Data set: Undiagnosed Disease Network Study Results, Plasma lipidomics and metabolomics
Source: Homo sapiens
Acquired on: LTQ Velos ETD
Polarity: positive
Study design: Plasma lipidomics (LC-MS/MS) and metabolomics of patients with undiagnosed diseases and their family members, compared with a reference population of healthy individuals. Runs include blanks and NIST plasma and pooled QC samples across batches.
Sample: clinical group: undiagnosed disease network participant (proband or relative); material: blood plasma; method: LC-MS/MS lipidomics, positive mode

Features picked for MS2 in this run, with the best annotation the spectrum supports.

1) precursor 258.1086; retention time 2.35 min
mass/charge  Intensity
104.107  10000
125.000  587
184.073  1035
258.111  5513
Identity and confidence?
Composition C8H21NO6P+; not identified further. Estimated probability 0.99.
Annotated peaks: 104.107 C5H14NO+; 125.000 C2H6O4P+; 184.073 C5H15NO4P+ loss of C3H6O2; 258.111 C8H21NO6P+ (precursor)

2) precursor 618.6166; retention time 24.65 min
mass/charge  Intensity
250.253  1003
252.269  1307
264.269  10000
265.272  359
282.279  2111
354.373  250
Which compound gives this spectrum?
Composition C41H80NO2+; not identified further. Class: Sphingolipids. Estimated probability 1.00.
Annotated peaks: 250.253 C17H32N+; 252.269 C17H34N+; 264.269 C18H34N+; 282.279 C18H36NO+

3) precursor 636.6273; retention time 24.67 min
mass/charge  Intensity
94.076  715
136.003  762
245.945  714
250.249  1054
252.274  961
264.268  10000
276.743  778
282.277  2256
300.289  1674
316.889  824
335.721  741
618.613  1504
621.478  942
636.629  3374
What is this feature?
Fragments are those of a ceramide. Mass fits Cer 18:1;O2/23:0, C41H81NO3, as [M+H]+.
Annotated peaks: 264.268 C18H34N+; 282.277 C18H36NO+; 300.289 C18H38NO2+; 636.629 C41H82NO3+ (precursor)

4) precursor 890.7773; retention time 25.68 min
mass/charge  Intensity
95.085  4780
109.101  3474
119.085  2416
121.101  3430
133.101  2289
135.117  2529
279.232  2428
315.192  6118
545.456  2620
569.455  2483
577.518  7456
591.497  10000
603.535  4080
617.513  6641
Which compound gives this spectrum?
Ion formula probably C55H104NO7+.
Annotated peaks: 95.085 C7H11+; 109.101 C8H13+; 119.085 C9H11+; 121.101 C9H13+; 133.101 C10H13+; 135.117 C10H15+; 279.232 C18H31O2+; 545.456 C35H61O4+; 577.518 C37H69O4+; 591.497 C37H67O5+; 603.535 C39H71O4+; 617.513 C39H69O5+

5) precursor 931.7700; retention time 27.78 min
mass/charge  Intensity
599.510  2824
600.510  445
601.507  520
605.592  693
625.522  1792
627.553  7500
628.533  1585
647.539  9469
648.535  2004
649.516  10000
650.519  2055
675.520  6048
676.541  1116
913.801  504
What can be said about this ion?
Ion formula probably C59H104NaO6+.
Annotated peaks: 627.553 C38H75O6+; 648.535 C40H72O6+•; 676.541 C43H73NaO4+•

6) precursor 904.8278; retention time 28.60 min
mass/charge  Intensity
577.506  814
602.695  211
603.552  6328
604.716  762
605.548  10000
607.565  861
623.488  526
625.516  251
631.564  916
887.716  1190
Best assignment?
Ion formula probably C57H110NO6+.
Annotated peaks: 603.552 C36H75O6+; 605.548 C39H73O4+; 607.565 C39H75O4+; 631.564 C41H75O4+

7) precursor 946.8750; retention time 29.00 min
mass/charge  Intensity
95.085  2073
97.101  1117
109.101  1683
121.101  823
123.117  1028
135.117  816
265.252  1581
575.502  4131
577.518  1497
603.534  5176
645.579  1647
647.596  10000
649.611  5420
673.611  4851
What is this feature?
Level 3: TG 57:2 | C60H112O6 | [M+NH4]+.
Annotated peaks: 95.085 C7H11+; 97.101 C7H13+; 109.101 C8H13+; 121.101 C9H13+; 123.117 C9H15+; 135.117 C10H15+; 265.252 C18H33O+; 575.502 C37H67O4+; 577.518 C37H69O4+; 603.534 C39H71O4+; 645.579 C42H77O4+; 647.596 C42H79O4+; 649.611 C42H81O4+; 673.611 C44H81O4+
